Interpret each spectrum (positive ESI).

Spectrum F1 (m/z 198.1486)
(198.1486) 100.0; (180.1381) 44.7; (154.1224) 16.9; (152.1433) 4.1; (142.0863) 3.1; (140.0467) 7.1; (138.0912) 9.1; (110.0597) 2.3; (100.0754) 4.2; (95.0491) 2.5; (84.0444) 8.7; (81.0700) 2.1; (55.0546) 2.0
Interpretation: Composition C11H20NO2+; not identified further. RT = 205 s.
Peaks: 55.0546 C4H7+; 81.0700 C6H9+; 84.0444 C4H6NO+; 95.0491 C6H7O+; 100.0754 C5H10NO+ (loss of C6H10O); 110.0597 C6H8NO+ (loss of C5H12O); 138.0912 C8H12NO+ (loss of C3H8O); 142.0863 C7H12NO2+ (loss of C4H8); 152.1433 C10H18N+ (loss of CH2O2); 154.1224 C9H16NO+ (loss of C2H4O); 180.1381 C11H18NO+ (loss of H2O); 198.1486 C11H20NO2+ precursor

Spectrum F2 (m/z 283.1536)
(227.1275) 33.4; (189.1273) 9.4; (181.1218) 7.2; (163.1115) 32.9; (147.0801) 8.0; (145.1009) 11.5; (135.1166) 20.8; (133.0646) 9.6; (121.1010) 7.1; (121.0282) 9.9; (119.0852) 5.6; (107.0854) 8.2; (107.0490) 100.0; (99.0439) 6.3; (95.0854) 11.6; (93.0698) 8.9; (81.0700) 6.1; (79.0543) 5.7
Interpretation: Composition C15H23O5+; not identified further. RT = 222 s.
Peaks: 79.0543 C6H7+; 81.0700 C6H9+; 93.0698 C7H9+; 95.0854 C7H11+; 99.0439 C5H7O2+; 107.0490 C7H7O+; 107.0854 C8H11+; 119.0852 C9H11+; 121.0282 C7H5O2+; 121.1010 C9H13+; 133.0646 C9H9O+; 135.1166 C10H15+; 145.1009 C11H13+; 147.0801 C10H11O+; 163.1115 C11H15O+; 181.1218 C11H17O2+; 189.1273 C13H17O+ (loss of C2H6O4); 227.1275 C12H19O4+ (loss of C3H4O)

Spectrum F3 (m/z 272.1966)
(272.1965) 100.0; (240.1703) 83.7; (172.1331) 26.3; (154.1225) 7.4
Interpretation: C13H26N3O3+; most likely C13H25N3O3 as [M+H]+. No structure assigned. RT = 195 s.
Peaks: 154.1225 C9H16NO+; 172.1331 C9H18NO2+; 240.1703 C12H22N3O2+ (loss of CH4O); 272.1965 C13H26N3O3+ precursor

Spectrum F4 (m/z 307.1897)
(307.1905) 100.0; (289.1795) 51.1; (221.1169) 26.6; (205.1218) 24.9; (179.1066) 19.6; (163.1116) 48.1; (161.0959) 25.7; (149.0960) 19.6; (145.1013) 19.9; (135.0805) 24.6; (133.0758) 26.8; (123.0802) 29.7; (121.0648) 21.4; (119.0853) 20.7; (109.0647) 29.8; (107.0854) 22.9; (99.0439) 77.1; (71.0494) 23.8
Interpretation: Composition C18H27O4+; not identified further. RT = 213 s.
Peaks: 71.0494 C4H7O+; 99.0439 C5H7O2+; 107.0854 C8H11+; 109.0647 C7H9O+; 119.0853 C9H11+; 121.0648 C8H9O+; 123.0802 C8H11O+; 135.0805 C9H11O+; 145.1013 C11H13+; 149.0960 C10H13O+; 161.0959 C11H13O+; 163.1116 C11H15O+; 179.1066 C11H15O2+; 205.1218 C13H17O2+; 221.1169 C13H17O3+ (loss of C5H10O); 289.1795 C18H25O3+ (loss of H2O); 307.1905 C18H27O4+ precursor

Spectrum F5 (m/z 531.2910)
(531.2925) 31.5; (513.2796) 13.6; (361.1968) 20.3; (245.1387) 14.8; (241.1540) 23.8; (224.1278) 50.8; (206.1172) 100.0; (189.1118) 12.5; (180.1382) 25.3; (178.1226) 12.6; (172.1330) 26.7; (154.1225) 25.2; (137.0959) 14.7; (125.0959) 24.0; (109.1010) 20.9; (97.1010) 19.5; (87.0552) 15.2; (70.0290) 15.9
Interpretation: C25H43N2O10+; most likely C25H42N2O10 as [M+H]+. No structure assigned. Class: Carboxylic acids and derivatives. RT = 224 s.
Peaks: 70.0290 C3H4NO+; 87.0552 C3H7N2O+; 97.1010 C7H13+; 109.1010 C8H13+; 125.0959 C8H13O+; 137.0959 C9H13O+; 154.1225 C9H16NO+; 172.1330 C9H18NO2+; 178.1226 C11H16NO+; 180.1382 C11H18NO+; 189.1118 C9H17O4+; 206.1172 C12H16NO2+; 224.1278 C12H18NO3+; 241.1540 C12H21N2O3+; 245.1387 C12H21O5+; 361.1968 C16H29N2O7+; 513.2796 C25H41N2O9+ (loss of H2O); 531.2925 C25H43N2O10+ precursor

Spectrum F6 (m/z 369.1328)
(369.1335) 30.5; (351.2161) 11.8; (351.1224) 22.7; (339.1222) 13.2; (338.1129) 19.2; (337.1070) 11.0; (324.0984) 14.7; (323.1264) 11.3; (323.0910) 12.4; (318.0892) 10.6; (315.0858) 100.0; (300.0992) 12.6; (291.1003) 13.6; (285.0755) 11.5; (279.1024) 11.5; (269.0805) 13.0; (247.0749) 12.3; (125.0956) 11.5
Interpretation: Composition C21H21O6+; not identified further. RT = 195 s.
Peaks: 125.0956 C8H13O+; 247.0749 C17H11O2+; 269.0805 C16H13O4+; 285.0755 C16H13O5+ (loss of C5H8O); 291.1003 C19H15O3+ (loss of C2H6O3); 300.0992 C17H16O5+•; 315.0858 C17H15O6+ (loss of C4H6); 318.0892 C20H14O4+•; 323.0910 C19H15O5+ (loss of C2H6O); 324.0984 C19H16O5+•; 337.1070 C20H17O5+ (loss of CH4O); 339.1222 C20H19O5+ (loss of CH2O); 351.1224 C21H19O5+ (loss of H2O); 369.1335 C21H21O6+ precursor

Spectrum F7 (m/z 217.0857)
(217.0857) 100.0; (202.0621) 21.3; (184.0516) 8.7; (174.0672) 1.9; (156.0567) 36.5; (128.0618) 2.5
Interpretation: Composition C13H13O3+; not identified further. RT = 193 s.
Peaks: 156.0567 C11H8O+•; 184.0516 C12H8O2+•; 202.0621 C12H10O3+•; 217.0857 C13H13O3+ precursor

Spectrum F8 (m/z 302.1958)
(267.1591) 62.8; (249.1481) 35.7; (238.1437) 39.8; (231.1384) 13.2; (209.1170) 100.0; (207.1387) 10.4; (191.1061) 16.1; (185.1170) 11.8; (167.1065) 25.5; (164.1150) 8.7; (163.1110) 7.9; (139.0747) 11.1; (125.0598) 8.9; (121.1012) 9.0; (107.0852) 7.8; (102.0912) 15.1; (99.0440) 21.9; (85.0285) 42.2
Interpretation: Composition C15H28NO5+; not identified further. RT = 197 s.
Peaks: 85.0285 C4H5O2+; 99.0440 C5H7O2+; 107.0852 C8H11+; 121.1012 C9H13+; 125.0598 C7H9O2+; 139.0747 C8H11O2+; 163.1110 C11H15O+; 167.1065 C10H15O2+; 185.1170 C10H17O3+; 191.1061 C12H15O2+; 207.1387 C13H19O2+ (loss of C2H9NO3); 209.1170 C12H17O3+ (loss of C3H11NO2); 231.1384 C15H19O2+ (loss of H9NO3); 238.1437 C13H20NO3+ (loss of C2H8O2); 249.1481 C15H21O3+ (loss of 2 H2O + NH3); 267.1591 C15H23O4+ (loss of H2O + NH3)

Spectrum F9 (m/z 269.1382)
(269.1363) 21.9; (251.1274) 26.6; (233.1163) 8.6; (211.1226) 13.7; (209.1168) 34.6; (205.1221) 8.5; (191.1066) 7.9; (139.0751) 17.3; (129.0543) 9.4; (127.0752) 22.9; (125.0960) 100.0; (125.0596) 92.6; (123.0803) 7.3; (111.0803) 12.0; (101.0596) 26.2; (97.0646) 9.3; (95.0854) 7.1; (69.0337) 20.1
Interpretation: Composition C14H21O5+; not identified further. RT = 193 s.
Peaks: 69.0337 C4H5O+; 95.0854 C7H11+; 97.0646 C6H9O+; 101.0596 C5H9O2+; 111.0803 C7H11O+; 123.0803 C8H11O+; 125.0596 C7H9O2+; 125.0960 C8H13O+; 127.0752 C7H11O2+; 129.0543 C6H9O3+; 139.0751 C8H11O2+; 191.1066 C12H15O2+ (loss of C2H6O3); 205.1221 C13H17O2+ (loss of CH2O2 + H2O); 209.1168 C12H17O3+ (loss of C2H4O2); 233.1163 C14H17O3+ (loss of 2 H2O); 251.1274 C14H19O4+ (loss of H2O); 269.1363 C14H21O5+ precursor

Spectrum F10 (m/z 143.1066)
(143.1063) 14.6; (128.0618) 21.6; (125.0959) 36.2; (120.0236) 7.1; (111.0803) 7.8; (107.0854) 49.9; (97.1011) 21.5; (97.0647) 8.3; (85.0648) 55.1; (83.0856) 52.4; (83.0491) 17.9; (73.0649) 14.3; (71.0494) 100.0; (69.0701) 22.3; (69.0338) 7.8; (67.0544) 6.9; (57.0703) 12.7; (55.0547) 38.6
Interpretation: C8H15O2+; most likely C8H14O2 as [M+H]+. No structure assigned. RT = 216 s.
Peaks: 55.0547 C4H7+ (loss of C4H8O2); 57.0703 C4H9+ (loss of C4H6O2); 67.0544 C5H7+ (loss of C3H8O2); 69.0338 C4H5O+ (loss of C4H10O); 69.0701 C5H9+ (loss of C3H6O2); 71.0494 C4H7O+ (loss of C4H8O); 73.0649 C4H9O+ (loss of C4H6O); 83.0491 C5H7O+ (loss of C3H8O); 83.0856 C6H11+ (loss of C2H4O2); 85.0648 C5H9O+ (loss of C3H6O); 97.0647 C6H9O+ (loss of C2H6O); 97.1011 C7H13+ (loss of CH2O2); 107.0854 C8H11+ (loss of 2 H2O); 111.0803 C7H11O+ (loss of CH4O); 125.0959 C8H13O+ (loss of H2O); 143.1063 C8H15O2+ precursor

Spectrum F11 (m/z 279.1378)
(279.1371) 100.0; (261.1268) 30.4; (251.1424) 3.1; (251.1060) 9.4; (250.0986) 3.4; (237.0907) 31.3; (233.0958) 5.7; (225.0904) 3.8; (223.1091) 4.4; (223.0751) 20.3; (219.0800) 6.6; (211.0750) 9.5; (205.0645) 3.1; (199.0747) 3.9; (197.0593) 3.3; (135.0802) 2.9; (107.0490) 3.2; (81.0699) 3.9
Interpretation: Composition C19H19O2+; not identified further. RT = 203 s.
Peaks: 81.0699 C6H9+; 107.0490 C7H7O+; 135.0802 C9H11O+; 197.0593 C13H9O2+ (loss of C6H10); 199.0747 C13H11O2+ (loss of C6H8); 205.0645 C15H9O+ (loss of C4H10O); 211.0750 C14H11O2+ (loss of C5H8); 219.0800 C16H11O+ (loss of C3H8O); 223.0751 C15H11O2+ (loss of C4H8); 225.0904 C15H13O2+ (loss of C4H6); 233.0958 C17H13O+ (loss of C2H6O); 237.0907 C16H13O2+ (loss of C3H6); 250.0986 C17H14O2+•; 251.1060 C17H15O2+ (loss of C2H4); 251.1424 C18H19O+ (loss of CO); 261.1268 C19H17O+ (loss of H2O); 279.1371 C19H19O2+ precursor

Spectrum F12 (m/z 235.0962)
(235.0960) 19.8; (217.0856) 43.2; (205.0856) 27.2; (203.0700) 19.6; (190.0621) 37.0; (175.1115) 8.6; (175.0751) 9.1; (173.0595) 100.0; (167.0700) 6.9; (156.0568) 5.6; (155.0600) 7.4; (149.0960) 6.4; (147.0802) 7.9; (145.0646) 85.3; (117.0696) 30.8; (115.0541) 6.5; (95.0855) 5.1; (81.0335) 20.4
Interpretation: Composition C13H15O4+; not identified further. RT = 194 s.
Peaks: 81.0335 C5H5O+; 95.0855 C7H11+; 115.0541 C9H7+; 117.0696 C9H9+; 145.0646 C10H9O+ (loss of C3H6O3); 147.0802 C10H11O+ (loss of C3H4O3); 149.0960 C10H13O+ (loss of C3H2O3); 167.0700 C9H11O3+ (loss of C4H4O); 173.0595 C11H9O2+ (loss of C2H6O2); 175.0751 C11H11O2+ (loss of C2H4O2); 190.0621 C11H10O3+•; 203.0700 C12H11O3+ (loss of CH4O); 205.0856 C12H13O3+ (loss of CH2O); 217.0856 C13H13O3+ (loss of H2O); 235.0960 C13H15O4+ precursor

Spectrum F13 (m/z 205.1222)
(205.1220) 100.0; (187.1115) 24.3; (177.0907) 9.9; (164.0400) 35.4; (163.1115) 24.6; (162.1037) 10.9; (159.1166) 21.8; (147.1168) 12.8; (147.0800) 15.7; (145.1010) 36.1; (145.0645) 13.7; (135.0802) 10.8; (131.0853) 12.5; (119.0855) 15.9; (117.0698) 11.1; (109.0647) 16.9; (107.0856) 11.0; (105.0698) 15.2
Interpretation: Composition C13H17O2+; not identified further. RT = 214 s.
Peaks: 105.0698 C8H9+; 107.0856 C8H11+ (loss of C5H6O2); 109.0647 C7H9O+ (loss of C6H8O); 117.0698 C9H9+ (loss of C4H8O2); 119.0855 C9H11+ (loss of C4H6O2); 131.0853 C10H11+ (loss of C3H6O2); 135.0802 C9H11O+ (loss of C4H6O); 145.0645 C10H9O+ (loss of C3H8O); 145.1010 C11H13+ (loss of C2H4O2); 147.0800 C10H11O+ (loss of C3H6O); 147.1168 C11H15+ (loss of C2H2O2); 159.1166 C12H15+ (loss of CH2O2); 162.1037 C11H14O+•; 163.1115 C11H15O+ (loss of C2H2O); 177.0907 C11H13O2+ (loss of C2H4); 187.1115 C13H15O+ (loss of H2O); 205.1220 C13H17O2+ precursor

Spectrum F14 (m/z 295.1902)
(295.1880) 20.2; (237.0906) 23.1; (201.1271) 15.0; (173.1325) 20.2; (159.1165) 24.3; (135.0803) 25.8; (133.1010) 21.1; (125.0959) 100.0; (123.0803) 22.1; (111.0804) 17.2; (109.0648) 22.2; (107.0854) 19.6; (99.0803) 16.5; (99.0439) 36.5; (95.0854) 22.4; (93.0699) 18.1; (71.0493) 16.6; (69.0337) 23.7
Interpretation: C17H27O4+; most likely C17H26O4 as [M+H]+. No structure assigned. RT = 202 s.
Peaks: 69.0337 C4H5O+; 71.0493 C4H7O+; 93.0699 C7H9+; 95.0854 C7H11+; 99.0439 C5H7O2+; 99.0803 C6H11O+; 107.0854 C8H11+; 109.0648 C7H9O+; 111.0804 C7H11O+; 123.0803 C8H11O+; 125.0959 C8H13O+; 133.1010 C10H13+; 135.0803 C9H11O+; 159.1165 C12H15+; 173.1325 C13H17+; 201.1271 C14H17O+ (loss of C3H10O3); 295.1880 C17H27O4+ precursor

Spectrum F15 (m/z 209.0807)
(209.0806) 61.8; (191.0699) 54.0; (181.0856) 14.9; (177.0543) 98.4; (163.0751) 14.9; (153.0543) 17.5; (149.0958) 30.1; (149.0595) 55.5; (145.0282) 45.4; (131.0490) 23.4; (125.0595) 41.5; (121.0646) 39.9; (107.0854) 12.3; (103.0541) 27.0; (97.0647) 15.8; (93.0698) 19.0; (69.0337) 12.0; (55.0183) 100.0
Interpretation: Composition C11H13O4+; not identified further. RT = 192 s.
Chance of each structure: Sinapaldehyde, COc1cc(C=CC=O)cc(OC)c1O as [M+H]+ (30%); Genipin, COC(=O)C1=COC(O)C2C(CO)=CCC12 as [M+H-H2O]+ (6%); something else (64%)
Peaks: 55.0183 C3H3O+; 69.0337 C4H5O+; 93.0698 C7H9+; 97.0647 C6H9O+; 103.0541 C8H7+; 107.0854 C8H11+; 121.0646 C8H9O+ (loss of C3H4O3); 125.0595 C7H9O2+ (loss of C4H4O2); 131.0490 C9H7O+ (loss of C2H6O3); 145.0282 C9H5O2+ (loss of C2H8O2); 149.0595 C9H9O2+ (loss of C2H4O2); 153.0543 C8H9O3+ (loss of C3H4O); 163.0751 C10H11O2+ (loss of CH2O2); 177.0543 C10H9O3+ (loss of CH4O); 181.0856 C10H13O3+ (loss of CO); 191.0699 C11H11O3+ (loss of H2O); 209.0806 C11H13O4+ precursor

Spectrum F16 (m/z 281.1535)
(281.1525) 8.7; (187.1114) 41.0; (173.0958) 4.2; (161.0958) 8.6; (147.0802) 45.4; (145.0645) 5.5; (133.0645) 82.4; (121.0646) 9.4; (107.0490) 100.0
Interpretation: Composition C19H21O2+; not identified further. RT = 199 s.
Peaks: 107.0490 C7H7O+; 121.0646 C8H9O+; 133.0645 C9H9O+; 145.0645 C10H9O+; 147.0802 C10H11O+; 161.0958 C11H13O+; 173.0958 C12H13O+; 187.1114 C13H15O+ (loss of C6H6O); 281.1525 C19H21O2+ precursor

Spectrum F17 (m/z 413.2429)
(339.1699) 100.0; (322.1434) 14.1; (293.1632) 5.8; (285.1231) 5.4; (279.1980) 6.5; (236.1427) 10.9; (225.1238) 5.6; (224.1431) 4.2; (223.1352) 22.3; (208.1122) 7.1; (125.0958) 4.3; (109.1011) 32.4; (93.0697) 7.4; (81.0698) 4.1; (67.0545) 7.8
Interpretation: C24H33N2O4+; most likely C24H32N2O4 as [M+H]+. No structure assigned. RT = 222 s.
Peaks: 67.0545 C5H7+; 81.0698 C6H9+; 93.0697 C7H9+; 109.1011 C8H13+; 125.0958 C8H13O+; 208.1122 C15H14N+; 223.1352 C16H17N+•; 224.1431 C16H18N+; 225.1238 C11H17N2O3+; 236.1427 C17H18N+; 285.1231 C16H17N2O3+; 339.1699 C20H23N2O3+ (loss of C4H10O)

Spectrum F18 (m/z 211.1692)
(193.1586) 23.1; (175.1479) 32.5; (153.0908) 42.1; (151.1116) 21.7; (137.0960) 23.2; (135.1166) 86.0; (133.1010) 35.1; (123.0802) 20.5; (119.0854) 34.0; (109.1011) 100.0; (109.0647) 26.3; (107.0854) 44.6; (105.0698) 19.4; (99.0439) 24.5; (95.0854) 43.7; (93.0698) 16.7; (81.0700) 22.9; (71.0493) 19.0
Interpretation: Composition C13H23O2+; not identified further. RT = 227 s.
Peaks: 71.0493 C4H7O+; 81.0700 C6H9+; 93.0698 C7H9+; 95.0854 C7H11+; 99.0439 C5H7O2+; 105.0698 C8H9+; 107.0854 C8H11+; 109.0647 C7H9O+; 109.1011 C8H13+; 123.0802 C8H11O+ (loss of C5H12O); 133.1010 C10H13+ (loss of C3H10O2); 135.1166 C10H15+ (loss of C3H8O2); 137.0960 C9H13O+ (loss of C4H10O); 151.1116 C10H15O+ (loss of C3H8O); 153.0908 C9H13O2+ (loss of C4H10); 175.1479 C13H19+ (loss of 2 H2O); 193.1586 C13H21O+ (loss of H2O)

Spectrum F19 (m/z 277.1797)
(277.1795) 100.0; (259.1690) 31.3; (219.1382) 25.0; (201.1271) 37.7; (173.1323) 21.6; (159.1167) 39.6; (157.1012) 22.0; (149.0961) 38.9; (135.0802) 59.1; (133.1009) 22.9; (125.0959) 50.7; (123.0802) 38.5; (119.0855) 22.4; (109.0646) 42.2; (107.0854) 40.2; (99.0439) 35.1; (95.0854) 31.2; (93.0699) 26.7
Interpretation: Level 3: related to the [M+H]+ ion of 7alpha-Hydroxydehydrocostus lactone, C=C1CCC2(O)C(=C)C(=O)OC2C2C(=C)CCC12, with +C2H6 (+30.0470 Da). Ion C17H25O3+, neutral C17H24O3. The scaffold is a hypothesis. RT = 202 s.
Peaks: 93.0699 C7H9+; 95.0854 C7H11+; 99.0439 C5H7O2+; 107.0854 C8H11+; 109.0646 C7H9O+; 119.0855 C9H11+; 123.0802 C8H11O+; 125.0959 C8H13O+; 133.1009 C10H13+; 135.0802 C9H11O+; 149.0961 C10H13O+; 157.1012 C12H13+; 159.1167 C12H15+; 173.1323 C13H17+; 201.1271 C14H17O+ (loss of C3H8O2); 219.1382 C14H19O2+ (loss of C3H6O); 259.1690 C17H23O2+ (loss of H2O); 277.1795 C17H25O3+ precursor

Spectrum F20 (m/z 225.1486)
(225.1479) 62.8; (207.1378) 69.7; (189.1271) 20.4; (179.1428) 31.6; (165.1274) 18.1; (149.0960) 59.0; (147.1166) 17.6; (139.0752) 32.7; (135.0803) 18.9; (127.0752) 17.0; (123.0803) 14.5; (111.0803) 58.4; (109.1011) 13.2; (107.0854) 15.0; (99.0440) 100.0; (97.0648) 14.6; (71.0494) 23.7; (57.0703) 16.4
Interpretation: C13H21O3+; most likely C13H20O3 as [M+H]+. No structure assigned. RT = 210 s.
Peaks: 57.0703 C4H9+; 71.0494 C4H7O+; 97.0648 C6H9O+; 99.0440 C5H7O2+; 107.0854 C8H11+; 109.1011 C8H13+; 111.0803 C7H11O+; 123.0803 C8H11O+; 127.0752 C7H11O2+ (loss of C6H10O); 135.0803 C9H11O+ (loss of C4H10O2); 139.0752 C8H11O2+ (loss of C5H10O); 147.1166 C11H15+ (loss of C2H6O3); 149.0960 C10H13O+ (loss of C3H8O2); 165.1274 C11H17O+ (loss of C2H4O2); 179.1428 C12H19O+ (loss of CH2O2); 189.1271 C13H17O+ (loss of 2 H2O); 207.1378 C13H19O2+ (loss of H2O); 225.1479 C13H21O3+ precursor

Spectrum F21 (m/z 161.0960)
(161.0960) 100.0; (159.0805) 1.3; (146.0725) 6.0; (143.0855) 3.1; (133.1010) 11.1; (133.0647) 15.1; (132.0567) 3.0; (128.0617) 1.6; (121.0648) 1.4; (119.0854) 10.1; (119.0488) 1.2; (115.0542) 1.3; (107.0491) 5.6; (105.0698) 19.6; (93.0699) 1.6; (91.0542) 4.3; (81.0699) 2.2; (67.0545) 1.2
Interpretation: Composition C11H13O+; not identified further. RT = 201 s.
Peaks: 67.0545 C5H7+ (loss of C6H6O); 81.0699 C6H9+ (loss of C5H4O); 91.0542 C7H7+ (loss of C4H6O); 93.0699 C7H9+ (loss of C4H4O); 105.0698 C8H9+ (loss of C3H4O); 107.0491 C7H7O+ (loss of C4H6); 115.0542 C9H7+ (loss of C2H6O); 119.0488 C8H7O+ (loss of C3H6); 119.0854 C9H11+ (loss of C2H2O); 121.0648 C8H9O+ (loss of C3H4); 132.0567 C9H8O+•; 133.0647 C9H9O+ (loss of C2H4); 133.1010 C10H13+ (loss of CO); 143.0855 C11H11+ (loss of H2O); 146.0725 C10H10O+•; 161.0960 C11H13O+ precursor

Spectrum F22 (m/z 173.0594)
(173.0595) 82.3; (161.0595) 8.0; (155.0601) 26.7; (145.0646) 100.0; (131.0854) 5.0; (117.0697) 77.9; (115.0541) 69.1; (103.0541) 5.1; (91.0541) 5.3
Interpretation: Composition C11H9O2+; not identified further. RT = 193 s.
Peaks: 91.0541 C7H7+ (loss of C4H2O2); 103.0541 C8H7+ (loss of C3H2O2); 115.0541 C9H7+ (loss of C2H2O2); 117.0697 C9H9+ (loss of C2O2); 145.0646 C10H9O+ (loss of CO); 173.0595 C11H9O2+ precursor

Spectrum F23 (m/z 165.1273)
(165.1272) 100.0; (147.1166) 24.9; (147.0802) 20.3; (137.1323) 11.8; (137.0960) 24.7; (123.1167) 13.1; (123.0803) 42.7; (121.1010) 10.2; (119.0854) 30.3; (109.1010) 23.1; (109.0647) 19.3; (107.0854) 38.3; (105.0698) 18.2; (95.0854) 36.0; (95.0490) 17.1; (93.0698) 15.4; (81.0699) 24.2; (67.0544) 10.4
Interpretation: Composition C11H17O+; not identified further. RT = 222 s.
Peaks: 67.0544 C5H7+ (loss of C6H10O); 81.0699 C6H9+ (loss of C5H8O); 93.0698 C7H9+ (loss of C4H8O); 95.0490 C6H7O+ (loss of C5H10); 95.0854 C7H11+ (loss of C4H6O); 105.0698 C8H9+ (loss of C3H8O); 107.0854 C8H11+ (loss of C3H6O); 109.0647 C7H9O+ (loss of C4H8); 109.1010 C8H13+ (loss of C3H4O); 119.0854 C9H11+ (loss of C2H6O); 121.1010 C9H13+ (loss of C2H4O); 123.0803 C8H11O+ (loss of C3H6); 123.1167 C9H15+ (loss of C2H2O); 137.0960 C9H13O+ (loss of C2H4); 137.1323 C10H17+ (loss of CO); 147.1166 C11H15+ (loss of H2O); 165.1272 C11H17O+ precursor

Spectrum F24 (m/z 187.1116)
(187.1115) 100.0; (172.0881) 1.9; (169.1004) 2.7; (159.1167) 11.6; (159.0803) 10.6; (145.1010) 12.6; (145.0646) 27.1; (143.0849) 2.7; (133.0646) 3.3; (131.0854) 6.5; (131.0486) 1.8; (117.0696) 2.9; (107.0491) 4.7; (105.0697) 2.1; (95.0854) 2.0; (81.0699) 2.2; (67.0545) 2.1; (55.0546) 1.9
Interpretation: Composition C13H15O+; not identified further. RT = 223 s.
Peaks: 55.0546 C4H7+; 67.0545 C5H7+; 81.0699 C6H9+; 95.0854 C7H11+ (loss of C6H4O); 105.0697 C8H9+ (loss of C5H6O); 107.0491 C7H7O+ (loss of C6H8); 117.0696 C9H9+ (loss of C4H6O); 131.0486 C9H7O+ (loss of C4H8); 131.0854 C10H11+ (loss of C3H4O); 133.0646 C9H9O+ (loss of C4H6); 143.0849 C11H11+ (loss of C2H4O); 145.0646 C10H9O+ (loss of C3H6); 145.1010 C11H13+ (loss of C2H2O); 159.0803 C11H11O+ (loss of C2H4); 159.1167 C12H15+ (loss of CO); 169.1004 C13H13+ (loss of H2O); 187.1115 C13H15O+ precursor

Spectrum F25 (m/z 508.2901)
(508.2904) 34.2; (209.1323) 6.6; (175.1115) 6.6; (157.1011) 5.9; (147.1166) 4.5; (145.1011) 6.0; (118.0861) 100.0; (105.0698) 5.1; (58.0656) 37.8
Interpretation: Composition C27H42NO8+; not identified further. RT = 226 s.
Peaks: 58.0656 C3H8N+; 105.0698 C8H9+; 118.0861 C5H12NO2+; 145.1011 C11H13+; 147.1166 C11H15+; 157.1011 C12H13+; 175.1115 C12H15O+; 209.1323 C16H17+; 508.2904 C27H42NO8+ precursor

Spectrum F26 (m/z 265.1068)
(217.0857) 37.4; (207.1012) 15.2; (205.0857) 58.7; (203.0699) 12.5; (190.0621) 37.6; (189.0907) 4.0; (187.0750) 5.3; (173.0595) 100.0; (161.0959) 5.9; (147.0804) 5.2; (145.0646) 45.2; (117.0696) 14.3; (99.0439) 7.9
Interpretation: Composition C14H17O5+; not identified further. RT = 193 s.
Peaks: 99.0439 C5H7O2+; 117.0696 C9H9+; 145.0646 C10H9O+; 147.0804 C10H11O+; 161.0959 C11H13O+; 173.0595 C11H9O2+ (loss of C3H8O3); 187.0750 C12H11O2+ (loss of C2H6O3); 189.0907 C12H13O2+ (loss of C2H4O3); 190.0621 C11H10O3+•; 203.0699 C12H11O3+ (loss of C2H6O2); 205.0857 C12H13O3+ (loss of C2H4O2); 207.1012 C12H15O3+ (loss of C2H2O2); 217.0857 C13H13O3+ (loss of CH4O2)

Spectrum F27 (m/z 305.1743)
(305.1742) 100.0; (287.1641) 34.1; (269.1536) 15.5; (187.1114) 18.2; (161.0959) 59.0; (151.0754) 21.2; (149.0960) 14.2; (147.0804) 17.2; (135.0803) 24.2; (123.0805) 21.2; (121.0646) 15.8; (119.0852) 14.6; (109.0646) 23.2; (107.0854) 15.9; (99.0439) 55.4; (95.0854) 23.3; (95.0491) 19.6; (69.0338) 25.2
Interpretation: Composition C18H25O4+; not identified further. RT = 228 s.
Peaks: 69.0338 C4H5O+; 95.0491 C6H7O+; 95.0854 C7H11+; 99.0439 C5H7O2+; 107.0854 C8H11+; 109.0646 C7H9O+; 119.0852 C9H11+; 121.0646 C8H9O+; 123.0805 C8H11O+; 135.0803 C9H11O+; 147.0804 C10H11O+; 149.0960 C10H13O+; 151.0754 C9H11O2+; 161.0959 C11H13O+; 187.1114 C13H15O+; 269.1536 C18H21O2+ (loss of 2 H2O); 287.1641 C18H23O3+ (loss of H2O); 305.1742 C18H25O4+ precursor

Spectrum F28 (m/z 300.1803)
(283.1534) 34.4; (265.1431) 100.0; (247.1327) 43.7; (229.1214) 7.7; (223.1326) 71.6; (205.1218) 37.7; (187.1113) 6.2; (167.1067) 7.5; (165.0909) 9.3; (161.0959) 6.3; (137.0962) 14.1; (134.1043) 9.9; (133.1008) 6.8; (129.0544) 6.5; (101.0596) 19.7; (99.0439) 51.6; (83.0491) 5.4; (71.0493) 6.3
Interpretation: C15H26NO5+; most likely C15H22O5 as [M+NH4]+. No structure assigned. RT = 214 s.
Chance of each structure for C15H22O5 [M+NH4]+: 2,5,8,11,14-Pentadecanepentone, CC(=O)CCC(=O)CCC(=O)CCC(=O)CCC(C)=O (13%); something else (87%)
Peaks: 71.0493 C4H7O+; 83.0491 C5H7O+; 99.0439 C5H7O2+; 101.0596 C5H9O2+; 129.0544 C6H9O3+; 133.1008 C10H13+; 137.0962 C9H13O+; 161.0959 C11H13O+; 165.0909 C10H13O2+; 167.1067 C10H15O2+; 187.1113 C13H15O+; 205.1218 C13H17O2+ (loss of C2H9NO3); 223.1326 C13H19O3+ (loss of C2H7NO2); 229.1214 C15H17O2+ (loss of H9NO3); 247.1327 C15H19O3+ (loss of 2 H2O + NH3); 265.1431 C15H21O4+ (loss of H2O + NH3); 283.1534 C15H23O5+ (loss of NH3)

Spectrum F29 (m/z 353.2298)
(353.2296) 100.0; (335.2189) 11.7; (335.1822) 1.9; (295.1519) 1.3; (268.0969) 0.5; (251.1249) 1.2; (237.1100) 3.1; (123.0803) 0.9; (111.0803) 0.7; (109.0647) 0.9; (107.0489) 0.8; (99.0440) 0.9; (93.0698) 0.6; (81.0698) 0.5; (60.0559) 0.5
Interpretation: C18H34NaO5+; most likely C18H34O5 as [M+Na]+. No structure assigned. RT = 202 s.
Peaks: 81.0698 C6H9+; 93.0698 C7H9+; 99.0440 C5H7O2+; 107.0489 C7H7O+; 109.0647 C7H9O+; 111.0803 C7H11O+; 123.0803 C8H11O+; 237.1100 C11H18NaO4+; 251.1249 C12H20NaO4+; 295.1519 C14H24NaO5+ (loss of C4H10); 335.2189 C18H32NaO4+ (loss of H2O); 353.2296 C18H34NaO5+ precursor

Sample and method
Source given for the study: environmental samples
Mass spectrometer: Q Exactive
Preparation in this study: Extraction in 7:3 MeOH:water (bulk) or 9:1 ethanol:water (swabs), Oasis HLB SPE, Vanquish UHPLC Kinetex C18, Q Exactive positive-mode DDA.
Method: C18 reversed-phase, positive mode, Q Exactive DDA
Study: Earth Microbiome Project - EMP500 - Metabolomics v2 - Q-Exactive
